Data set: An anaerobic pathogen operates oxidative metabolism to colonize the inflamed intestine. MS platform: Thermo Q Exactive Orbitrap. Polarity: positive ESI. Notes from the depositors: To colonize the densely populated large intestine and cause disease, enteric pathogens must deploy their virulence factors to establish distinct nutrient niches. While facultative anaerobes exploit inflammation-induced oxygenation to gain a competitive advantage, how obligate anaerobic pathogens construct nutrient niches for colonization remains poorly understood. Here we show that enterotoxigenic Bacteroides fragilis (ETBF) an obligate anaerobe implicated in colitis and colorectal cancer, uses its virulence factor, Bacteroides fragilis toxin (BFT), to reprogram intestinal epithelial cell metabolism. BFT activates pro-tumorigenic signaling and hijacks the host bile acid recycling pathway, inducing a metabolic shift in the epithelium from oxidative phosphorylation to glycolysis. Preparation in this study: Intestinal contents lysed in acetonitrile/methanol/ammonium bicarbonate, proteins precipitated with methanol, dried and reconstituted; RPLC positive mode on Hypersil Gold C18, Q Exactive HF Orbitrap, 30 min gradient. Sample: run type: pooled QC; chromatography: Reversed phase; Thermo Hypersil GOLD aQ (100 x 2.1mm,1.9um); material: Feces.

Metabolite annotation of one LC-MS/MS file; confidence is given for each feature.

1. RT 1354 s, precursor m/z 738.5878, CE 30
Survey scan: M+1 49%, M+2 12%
118.0498 100 <C4H8NO3+> / 72.0444 26 <C3H6NO+> / 738.5892 20 <precursor> / 62.0602 9 <C2H8NO+> / 326.3052 6 <C20H40NO2+> / 474.3418 5 <C25H48NO7+> / 456.3314 4 <C25H46NO6+> / 339.2895 4 / 95.0860 3 / 603.5345 3 / 345.7263 2 / 156.9041 2 / 351.9029 2 / 67.0547 2 / 291.8820 2 / 81.0704 2
Identity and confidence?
Ion C43H80NO8+; neutral C43H79NO8, RDBE 5; structure open.

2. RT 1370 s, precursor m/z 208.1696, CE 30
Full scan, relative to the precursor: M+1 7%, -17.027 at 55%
173.1324 100 <C13H17+ (loss of H2O + NH3)> / 191.1433 60 <C13H19O+ (loss of NH3)> / 81.0705 43 <C6H9+> / 208.1701 40 <precursor> / 95.0859 38 <C7H11+> / 107.0855 37 <C8H11+> / 93.0700 23 <C7H9+> / 131.0856 20 <C10H11+ (loss of C3H11NO)> / 149.1325 19 <C11H17+ (loss of C2H5NO)> / 67.0542 17 <C5H7+> / 163.1485 15 <C12H19+ (loss of CH3NO)> / 73.0283 12 / 114.0914 10 <C6H12NO+ (loss of C7H10)> / 180.1738 10 <C12H22N+ (loss of CO)> / 147.1166 8 <C11H15+ (loss of C2H7NO)> / 149.0594 7 / 199.1958 6 / 122.9526 6 / 84.9604 6 / 145.1009 6 <C11H13+ (loss of C2H9NO)> / 69.0698 6 <C5H9+>
Identity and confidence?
Ion formula C13H22NO+; adduct and structure open. (p = 0.99)

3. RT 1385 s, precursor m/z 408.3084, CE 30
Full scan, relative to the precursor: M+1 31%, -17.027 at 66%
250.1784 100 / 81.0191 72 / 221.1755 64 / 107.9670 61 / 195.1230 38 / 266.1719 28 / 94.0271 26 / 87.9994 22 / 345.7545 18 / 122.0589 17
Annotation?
Not annotated.

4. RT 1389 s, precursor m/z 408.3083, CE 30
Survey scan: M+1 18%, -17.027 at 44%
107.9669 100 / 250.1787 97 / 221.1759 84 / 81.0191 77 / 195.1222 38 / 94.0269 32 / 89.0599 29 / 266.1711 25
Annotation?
Unassigned.

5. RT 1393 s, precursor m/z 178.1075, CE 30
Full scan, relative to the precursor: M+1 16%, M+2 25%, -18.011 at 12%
178.1076 100 <precursor> / 132.1018 78 <C6H14NO2+ (loss of CH2O2)> / 73.0284 59 <C3H5O2+> / 106.0864 21 <C4H12NO2+ (loss of C3H4O2)> / 88.0220 20 / 119.0492 20 / 88.0761 19 <C4H10NO+ (loss of C3H6O3)> / 114.0910 12 <C6H12NO+ (loss of CH2O2 + H2O)> / 72.9712 9
What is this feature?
Ion formula C7H16NO4+; adduct and structure open. (p = 1.00).
Possible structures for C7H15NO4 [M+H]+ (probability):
- 2-[bis(2-hydroxyethyl)amino]ethyl formate, O=COCCN(CCO)CCO (31%)
- other (69%)

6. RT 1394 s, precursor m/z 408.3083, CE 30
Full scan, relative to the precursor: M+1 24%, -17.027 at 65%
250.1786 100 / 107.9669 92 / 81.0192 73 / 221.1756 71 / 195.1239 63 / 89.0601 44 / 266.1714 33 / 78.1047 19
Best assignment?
Unassigned.

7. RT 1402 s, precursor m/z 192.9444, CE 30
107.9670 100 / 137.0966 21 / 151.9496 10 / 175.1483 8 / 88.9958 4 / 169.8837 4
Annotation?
No confident match or formula.

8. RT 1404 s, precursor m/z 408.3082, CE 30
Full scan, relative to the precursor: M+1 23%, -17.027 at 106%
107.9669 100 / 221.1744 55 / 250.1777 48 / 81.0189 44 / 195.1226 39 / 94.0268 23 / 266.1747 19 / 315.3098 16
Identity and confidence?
Unknown.

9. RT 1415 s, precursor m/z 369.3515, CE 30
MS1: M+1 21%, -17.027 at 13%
369.3513 100 <precursor> / 81.0705 23 <C6H9+> / 147.1170 17 <C11H15+> / 161.1328 15 <C12H17+> / 135.1166 15 <C10H15+> / 95.0861 14 <C7H11+> / 175.1484 14 <C13H19+> / 107.9666 14 / 69.0701 13 <C5H9+> / 306.2799 12 / 109.1013 11 <C8H13+> / 97.1009 9 <C7H13+> / 284.8118 9 / 305.9287 9 / 83.0863 8 <C6H11+> / 269.9264 8 / 65.9139 7
Annotation?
Ion formula C27H45+; adduct and structure open. (p = 0.97)

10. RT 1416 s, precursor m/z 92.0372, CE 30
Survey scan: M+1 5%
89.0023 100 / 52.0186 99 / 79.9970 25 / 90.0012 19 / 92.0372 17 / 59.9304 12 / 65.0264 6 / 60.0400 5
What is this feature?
Unknown.

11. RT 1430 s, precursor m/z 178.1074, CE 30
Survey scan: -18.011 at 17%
178.1076 100 <precursor> / 132.1017 73 <C6H14NO2+ (loss of CH2O2)> / 73.0284 58 <C3H5O2+> / 106.0864 22 <C4H12NO2+ (loss of C3H4O2)> / 88.0220 16 / 58.0654 16 <C3H8N+> / 119.0496 15 / 160.0956 15 / 88.0761 13 <C4H10NO+ (loss of C3H6O3)> / 59.8992 10 / 134.0961 9
What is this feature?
Ion formula C7H16NO4+; adduct and structure open. Likely class: Carboxylic acids and derivatives. (p = 1.00).
Possible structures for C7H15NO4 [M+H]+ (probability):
- 2-[bis(2-hydroxyethyl)amino]ethyl formate, O=COCCN(CCO)CCO (31%)
- other (69%)
